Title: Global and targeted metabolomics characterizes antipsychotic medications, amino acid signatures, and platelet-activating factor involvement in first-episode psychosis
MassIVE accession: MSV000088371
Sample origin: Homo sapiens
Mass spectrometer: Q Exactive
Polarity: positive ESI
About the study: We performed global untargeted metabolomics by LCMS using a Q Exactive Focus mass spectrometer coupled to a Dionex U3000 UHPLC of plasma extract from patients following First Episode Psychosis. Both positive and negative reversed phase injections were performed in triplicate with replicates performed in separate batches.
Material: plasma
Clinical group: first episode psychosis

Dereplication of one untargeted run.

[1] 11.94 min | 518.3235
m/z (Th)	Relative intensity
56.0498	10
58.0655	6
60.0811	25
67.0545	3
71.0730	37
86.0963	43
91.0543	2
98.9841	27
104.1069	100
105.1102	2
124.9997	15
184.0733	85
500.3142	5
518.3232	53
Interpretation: lysophosphatidylcholine; LPC 18:3; C26H48NO7P; [M+H]+. Double-bond position and branching are not determined.
Annotated peaks: 56.0498 C3H6N+ | 58.0655 C3H8N+ | 60.0811 C3H10N+ | 86.0963 C5H12N+ | 98.9841 H4O4P+ | 104.1069 C5H14NO+ | 124.9997 C2H6O4P+ | 184.0733 C5H15NO4P+ | 500.3142 C26H47NO6P+ | 518.3232 precursor

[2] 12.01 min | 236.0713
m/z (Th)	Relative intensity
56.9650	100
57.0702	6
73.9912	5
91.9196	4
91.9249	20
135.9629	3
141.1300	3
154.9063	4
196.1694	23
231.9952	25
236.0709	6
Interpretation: No annotation.

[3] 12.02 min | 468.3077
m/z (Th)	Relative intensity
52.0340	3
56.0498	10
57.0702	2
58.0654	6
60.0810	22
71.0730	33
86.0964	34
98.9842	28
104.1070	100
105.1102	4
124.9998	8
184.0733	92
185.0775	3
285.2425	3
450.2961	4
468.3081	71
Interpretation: Fragments are those of a lysophosphatidylcholine. Mass fits LPC 14:0, C22H46NO7P, as [M+H]+.
Annotated peaks: 56.0498 C3H6N+ | 58.0654 C3H8N+ | 60.0810 C3H10N+ | 86.0964 C5H12N+ | 98.9842 H4O4P+ | 104.1070 C5H14NO+ | 124.9998 C2H6O4P+ | 184.0733 C5H15NO4P+ | 450.2961 C22H45NO6P+ | 468.3081 precursor

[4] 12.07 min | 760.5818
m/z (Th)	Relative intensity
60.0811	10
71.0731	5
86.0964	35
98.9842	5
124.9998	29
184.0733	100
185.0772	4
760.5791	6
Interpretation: phosphatidylcholine; PC 34:1; C42H82NO8P; [M+H]+.
Annotated peaks: 60.0811 C3H10N+ | 86.0964 C5H12N+ | 98.9842 H4O4P+ | 124.9998 C2H6O4P+ | 184.0733 C5H15NO4P+ | 760.5791 precursor

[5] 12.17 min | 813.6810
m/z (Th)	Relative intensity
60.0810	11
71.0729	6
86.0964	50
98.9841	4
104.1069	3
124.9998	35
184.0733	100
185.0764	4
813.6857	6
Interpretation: SM 42:2;O2, C47H93N2O6P, [M+H]+; sphingomyelin by its class-specific fragments. Only the total of carbons and double bonds is known.
Annotated peaks: 60.0810 C3H10N+ | 86.0964 C5H12N+ | 98.9841 H4O4P+ | 124.9998 C2H6O4P+ | 184.0733 C5H15NO4P+ | 813.6857 precursor

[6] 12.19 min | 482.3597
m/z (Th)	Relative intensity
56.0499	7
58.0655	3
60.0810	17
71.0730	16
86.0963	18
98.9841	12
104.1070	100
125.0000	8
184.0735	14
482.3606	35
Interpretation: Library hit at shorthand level: LPC O-16:0 | C24H52NO6P | [M+H]+. The spectrum gives chain length, not branching or attachment site.
Annotated peaks: 56.0499 C3H6N+ | 58.0655 C3H8N+ | 60.0810 C3H10N+ | 86.0963 C5H12N+ | 98.9841 H4O4P+ | 104.1070 C5H14NO+ | 125.0000 C2H6O4P+ | 184.0735 C5H15NO4P+ | 482.3606 precursor

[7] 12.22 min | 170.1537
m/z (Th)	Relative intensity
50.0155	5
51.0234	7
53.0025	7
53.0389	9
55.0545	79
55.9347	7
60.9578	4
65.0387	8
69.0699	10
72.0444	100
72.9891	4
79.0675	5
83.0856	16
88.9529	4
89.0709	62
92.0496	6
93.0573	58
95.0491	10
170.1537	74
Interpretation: Composition C10H20NO+; not identified further.
Annotated peaks: 51.0234 C4H3+ | 53.0025 C3HO+ | 53.0389 C4H5+ | 55.0545 C4H7+ | 65.0387 C5H5+ | 69.0699 C5H9+ | 72.0444 C3H6NO+ | 83.0856 C6H11+ | 170.1537 precursor

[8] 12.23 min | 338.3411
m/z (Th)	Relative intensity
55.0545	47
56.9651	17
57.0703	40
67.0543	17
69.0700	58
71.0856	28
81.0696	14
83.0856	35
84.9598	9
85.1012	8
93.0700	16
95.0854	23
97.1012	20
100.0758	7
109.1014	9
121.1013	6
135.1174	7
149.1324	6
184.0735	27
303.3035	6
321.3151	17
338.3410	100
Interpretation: Level 3: C22H43NO | [M+H]+ | FA 22:1 amide or isomer.
Annotated peaks: 55.0545 C4H7+ | 57.0703 C4H9+ | 67.0543 C5H7+ | 69.0700 C5H9+ | 71.0856 C5H11+ | 81.0696 C6H9+ | 83.0856 C6H11+ | 93.0700 C7H9+ | 95.0854 C7H11+ | 97.1012 C7H13+ | 100.0758 C5H10NO+ | 109.1014 C8H13+ | 121.1013 C9H13+ | 135.1174 C10H15+ | 149.1324 C11H17+ | 303.3035 C22H39+ | 321.3151 C22H41O+ | 338.3410 precursor

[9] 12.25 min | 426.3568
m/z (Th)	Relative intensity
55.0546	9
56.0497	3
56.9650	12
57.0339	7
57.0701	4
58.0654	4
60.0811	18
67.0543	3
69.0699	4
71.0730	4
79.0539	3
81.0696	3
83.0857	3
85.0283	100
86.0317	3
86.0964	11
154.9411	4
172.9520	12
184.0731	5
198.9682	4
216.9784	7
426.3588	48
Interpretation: C25H47NO4, [M+H]+: CAR 18:1 or an isomer (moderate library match).
Annotated peaks: 55.0546 C4H7+ | 57.0339 C3H5O+ | 57.0701 C4H9+ | 60.0811 C3H10N+ | 67.0543 C5H7+ | 69.0699 C5H9+ | 81.0696 C6H9+ | 83.0857 C6H11+ | 85.0283 C4H5O2+ | 426.3588 precursor

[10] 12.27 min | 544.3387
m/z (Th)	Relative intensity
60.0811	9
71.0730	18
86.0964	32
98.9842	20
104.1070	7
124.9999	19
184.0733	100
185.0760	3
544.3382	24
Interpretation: Lipid: LPC 20:4 (C28H50NO7P, [M+H]+). The chain is known only by its carbons and double bonds.
Annotated peaks: 60.0811 C3H10N+ | 86.0964 C5H12N+ | 98.9842 H4O4P+ | 104.1070 C5H14NO+ | 124.9999 C2H6O4P+ | 184.0733 C5H15NO4P+ | 544.3382 precursor

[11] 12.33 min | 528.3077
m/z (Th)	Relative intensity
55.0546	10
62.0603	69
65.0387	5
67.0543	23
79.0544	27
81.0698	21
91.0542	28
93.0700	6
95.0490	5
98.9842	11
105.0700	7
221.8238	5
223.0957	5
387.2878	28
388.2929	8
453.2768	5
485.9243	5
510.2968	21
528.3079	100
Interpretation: [M+H]+ of LPE 22:5, C27H46NO7P (rule-based lipid annotation). The chain is known only by its carbons and double bonds.
Annotated peaks: 55.0546 C4H7+ | 62.0603 C2H8NO+ | 65.0387 C5H5+ | 67.0543 C5H7+ | 79.0544 C6H7+ | 81.0698 C6H9+ | 91.0542 C7H7+ | 93.0700 C7H9+ | 95.0490 C6H7O+ | 98.9842 H4O4P+ | 105.0700 C8H9+ | 223.0957 C12H15O4+ | 387.2878 C25H39O3+ | 453.2768 C25H42O5P+ | 510.2968 C27H45NO6P+ | 528.3079 precursor

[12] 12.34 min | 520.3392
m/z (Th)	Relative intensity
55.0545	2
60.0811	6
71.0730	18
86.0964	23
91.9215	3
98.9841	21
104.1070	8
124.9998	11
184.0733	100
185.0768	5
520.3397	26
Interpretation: Fragments are those of a lysophosphatidylcholine. Mass fits LPC 18:2, C26H50NO7P, as [M+H]+. Double-bond position and branching are not determined.
Annotated peaks: 60.0811 C3H10N+ | 86.0964 C5H12N+ | 98.9841 H4O4P+ | 104.1070 C5H14NO+ | 124.9998 C2H6O4P+ | 184.0733 C5H15NO4P+ | 520.3397 precursor

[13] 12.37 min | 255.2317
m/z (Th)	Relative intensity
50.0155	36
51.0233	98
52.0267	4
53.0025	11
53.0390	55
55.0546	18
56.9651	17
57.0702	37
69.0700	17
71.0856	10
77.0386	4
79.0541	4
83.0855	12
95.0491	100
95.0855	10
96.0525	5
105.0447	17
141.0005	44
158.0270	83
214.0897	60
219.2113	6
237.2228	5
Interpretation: Composition C16H31O2+; not identified further.
Annotated peaks: 50.0155 C4H2+• | 51.0233 C4H3+ | 53.0025 C3HO+ | 53.0390 C4H5+ | 55.0546 C4H7+ | 57.0702 C4H9+ | 69.0700 C5H9+ | 71.0856 C5H11+ | 77.0386 C6H5+ | 79.0541 C6H7+ | 83.0855 C6H11+ | 95.0491 C6H7O+ | 95.0855 C7H11+ | 219.2113 C16H27+

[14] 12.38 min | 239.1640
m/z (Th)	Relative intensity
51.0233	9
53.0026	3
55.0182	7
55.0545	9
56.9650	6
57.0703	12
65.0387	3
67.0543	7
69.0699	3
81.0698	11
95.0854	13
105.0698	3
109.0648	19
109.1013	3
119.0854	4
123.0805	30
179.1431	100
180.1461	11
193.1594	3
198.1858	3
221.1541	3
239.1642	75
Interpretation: Composition C14H23O3+; not identified further.
Annotated peaks: 51.0233 C4H3+ | 55.0182 C3H3O+ | 55.0545 C4H7+ | 57.0703 C4H9+ | 67.0543 C5H7+ | 81.0698 C6H9+ | 95.0854 C7H11+ | 109.0648 C7H9O+ | 123.0805 C8H11O+ | 179.1431 C12H19O+ | 239.1642 precursor

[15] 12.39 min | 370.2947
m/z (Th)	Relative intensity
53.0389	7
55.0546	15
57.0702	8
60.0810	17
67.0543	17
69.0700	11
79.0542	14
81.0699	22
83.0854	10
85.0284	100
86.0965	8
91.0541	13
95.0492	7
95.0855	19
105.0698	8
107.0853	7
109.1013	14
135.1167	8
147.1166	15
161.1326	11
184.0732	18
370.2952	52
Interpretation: Composition C21H40NO4+; not identified further.
Annotated peaks: 53.0389 C4H5+ | 55.0546 C4H7+ | 57.0702 C4H9+ | 60.0810 C3H10N+ | 67.0543 C5H7+ | 69.0700 C5H9+ | 79.0542 C6H7+ | 81.0699 C6H9+ | 83.0854 C6H11+ | 85.0284 C4H5O2+ | 86.0965 C5H12N+ | 91.0541 C7H7+ | 95.0492 C6H7O+ | 95.0855 C7H11+ | 105.0698 C8H9+ | 107.0853 C8H11+ | 109.1013 C8H13+ | 135.1167 C10H15+ | 147.1166 C11H15+ | 161.1326 C12H17+ | 184.0732 C9H12O4+• | 370.2952 precursor

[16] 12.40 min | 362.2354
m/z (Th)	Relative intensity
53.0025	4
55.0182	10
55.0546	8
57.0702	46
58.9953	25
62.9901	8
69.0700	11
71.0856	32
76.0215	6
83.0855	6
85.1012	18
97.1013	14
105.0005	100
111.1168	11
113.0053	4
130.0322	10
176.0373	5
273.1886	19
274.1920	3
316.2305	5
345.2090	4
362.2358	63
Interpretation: Composition C18H36NO4S+; not identified further.
Annotated peaks: 55.0182 C3H3O+ | 55.0546 C4H7+ | 57.0702 C4H9+ | 58.9953 C2H3S+ | 62.9901 CH3OS+ | 69.0700 C5H9+ | 71.0856 C5H11+ | 76.0215 C2H6NS+ | 83.0855 C6H11+ | 85.1012 C6H13+ | 97.1013 C7H13+ | 105.0005 C3H5O2S+ | 111.1168 C8H15+ | 130.0322 C5H8NOS+ | 176.0373 C6H10NO3S+ | 273.1886 C15H29O2S+ | 316.2305 C17H34NO2S+ | 362.2358 precursor

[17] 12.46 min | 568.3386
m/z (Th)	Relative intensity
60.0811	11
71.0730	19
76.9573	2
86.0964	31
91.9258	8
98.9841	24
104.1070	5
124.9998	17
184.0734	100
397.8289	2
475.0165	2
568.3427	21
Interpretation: [M+H]+ of LPC 22:6, C30H50NO7P (rule-based lipid annotation). Double-bond position and branching are not determined.
Annotated peaks: 60.0811 C3H10N+ | 86.0964 C5H12N+ | 98.9841 H4O4P+ | 104.1070 C5H14NO+ | 124.9998 C2H6O4P+ | 184.0734 C5H15NO4P+ | 568.3427 precursor

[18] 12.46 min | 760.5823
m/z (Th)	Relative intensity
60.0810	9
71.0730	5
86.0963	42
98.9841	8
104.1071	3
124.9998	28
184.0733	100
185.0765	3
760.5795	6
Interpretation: phosphatidylcholine; PC 34:1; C42H82NO8P; [M+H]+.
Annotated peaks: 60.0810 C3H10N+ | 86.0963 C5H12N+ | 98.9841 H4O4P+ | 124.9998 C2H6O4P+ | 184.0733 C5H15NO4P+ | 760.5795 precursor

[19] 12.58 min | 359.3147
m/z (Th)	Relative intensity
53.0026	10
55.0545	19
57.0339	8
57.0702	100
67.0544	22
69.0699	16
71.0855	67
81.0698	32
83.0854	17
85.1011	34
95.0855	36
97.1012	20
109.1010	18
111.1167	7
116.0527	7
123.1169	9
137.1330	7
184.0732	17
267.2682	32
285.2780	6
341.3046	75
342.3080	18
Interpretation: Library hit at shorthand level: MG 18:0 | C21H42O4 | [M+H]+.
Annotated peaks: 55.0545 C4H7+ | 57.0339 C3H5O+ | 57.0702 C4H9+ | 67.0544 C5H7+ | 69.0699 C5H9+ | 71.0855 C5H11+ | 81.0698 C6H9+ | 83.0854 C6H11+ | 85.1011 C6H13+ | 95.0855 C7H11+ | 97.1012 C7H13+ | 109.1010 C8H13+ | 111.1167 C8H15+ | 123.1169 C9H15+ | 137.1330 C10H17+ | 267.2682 C18H35O+ | 285.2780 C18H37O2+ | 341.3046 C21H41O3+

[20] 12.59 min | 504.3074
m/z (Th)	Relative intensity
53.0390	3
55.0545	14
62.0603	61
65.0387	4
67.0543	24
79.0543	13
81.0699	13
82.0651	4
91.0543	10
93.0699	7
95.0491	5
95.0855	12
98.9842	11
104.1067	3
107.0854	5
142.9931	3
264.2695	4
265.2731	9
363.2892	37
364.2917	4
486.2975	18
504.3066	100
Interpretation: [M+H]+ of LPE 20:3, C25H46NO7P (rule-based lipid annotation). Double-bond position and branching are not determined.
Annotated peaks: 53.0390 C4H5+ | 55.0545 C4H7+ | 62.0603 C2H8NO+ | 65.0387 C5H5+ | 67.0543 C5H7+ | 79.0543 C6H7+ | 81.0699 C6H9+ | 82.0651 C5H8N+ | 91.0543 C7H7+ | 93.0699 C7H9+ | 95.0491 C6H7O+ | 95.0855 C7H11+ | 98.9842 H4O4P+ | 107.0854 C8H11+ | 264.2695 C18H34N+ | 363.2892 C23H39O3+ | 486.2975 C25H45NO6P+ | 504.3066 precursor

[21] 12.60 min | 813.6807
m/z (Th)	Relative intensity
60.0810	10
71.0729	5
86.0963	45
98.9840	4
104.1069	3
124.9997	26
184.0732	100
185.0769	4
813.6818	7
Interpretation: Lipid: SM 42:2;O2 (C47H93N2O6P, [M+H]+).
Annotated peaks: 60.0810 C3H10N+ | 86.0963 C5H12N+ | 124.9997 C2H6O4P+ | 184.0732 C5H15NO4P+ | 813.6818 precursor

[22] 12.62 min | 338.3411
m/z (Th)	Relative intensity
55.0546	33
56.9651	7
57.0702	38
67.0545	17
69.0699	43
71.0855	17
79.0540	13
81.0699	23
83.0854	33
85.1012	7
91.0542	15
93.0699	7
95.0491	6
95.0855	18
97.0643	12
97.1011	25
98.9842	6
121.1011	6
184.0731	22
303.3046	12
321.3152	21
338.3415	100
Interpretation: Level 3: C22H43NO | [M+H]+ | FA 22:1 amide or isomer. Double-bond position and branching are not determined.
Annotated peaks: 55.0546 C4H7+ | 57.0702 C4H9+ | 67.0545 C5H7+ | 69.0699 C5H9+ | 71.0855 C5H11+ | 79.0540 C6H7+ | 81.0699 C6H9+ | 83.0854 C6H11+ | 85.1012 C6H13+ | 93.0699 C7H9+ | 95.0855 C7H11+ | 97.0643 C6H9O+ | 97.1011 C7H13+ | 121.1011 C9H13+ | 303.3046 C22H39+ | 321.3152 C22H41O+ | 338.3415 precursor

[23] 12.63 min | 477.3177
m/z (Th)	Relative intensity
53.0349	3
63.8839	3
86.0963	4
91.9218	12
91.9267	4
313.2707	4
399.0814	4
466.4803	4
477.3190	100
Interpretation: Not annotated.

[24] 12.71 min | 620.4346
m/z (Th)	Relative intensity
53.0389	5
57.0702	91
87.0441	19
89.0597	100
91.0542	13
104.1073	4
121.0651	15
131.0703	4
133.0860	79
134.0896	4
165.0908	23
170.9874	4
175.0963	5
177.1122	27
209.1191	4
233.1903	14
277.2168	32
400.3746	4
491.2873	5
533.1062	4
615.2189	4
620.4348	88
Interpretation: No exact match. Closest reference: Nonoxynol-9, CCCCCCCCCc1ccc(OCCOCCOCCOCCOCCOCCOCCOCCOCCO)cc1 ([M+NH4]+ 634.4525), shifted by -14.0157 (-CH2). That gives C32H58O10 ([M+NH4]+). Suggests one CH2 fewer (demethylated form or lower homolog). Treat the relationship as a lead only.
Annotated peaks: 57.0702 C4H9+ | 87.0441 C4H7O2+ | 89.0597 C4H9O2+ | 91.0542 C7H7+ | 121.0651 C8H9O+ | 131.0703 C6H11O3+ | 133.0860 C6H13O3+ | 165.0908 C10H13O2+ | 175.0963 C8H15O4+ | 177.1122 C8H17O4+ | 233.1903 C16H25O+ | 277.2168 C18H29O2+ | 620.4348 precursor

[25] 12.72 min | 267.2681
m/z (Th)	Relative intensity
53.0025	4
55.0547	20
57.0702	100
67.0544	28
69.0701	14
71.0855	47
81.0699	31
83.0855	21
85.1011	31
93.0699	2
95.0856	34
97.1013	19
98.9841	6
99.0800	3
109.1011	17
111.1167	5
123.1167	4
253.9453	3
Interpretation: Composition C18H35O+; not identified further.
Annotated peaks: 55.0547 C4H7+ | 57.0702 C4H9+ | 67.0544 C5H7+ | 69.0701 C5H9+ | 71.0855 C5H11+ | 81.0699 C6H9+ | 83.0855 C6H11+ | 85.1011 C6H13+ | 95.0856 C7H11+ | 97.1013 C7H13+ | 109.1011 C8H13+ | 111.1167 C8H15+
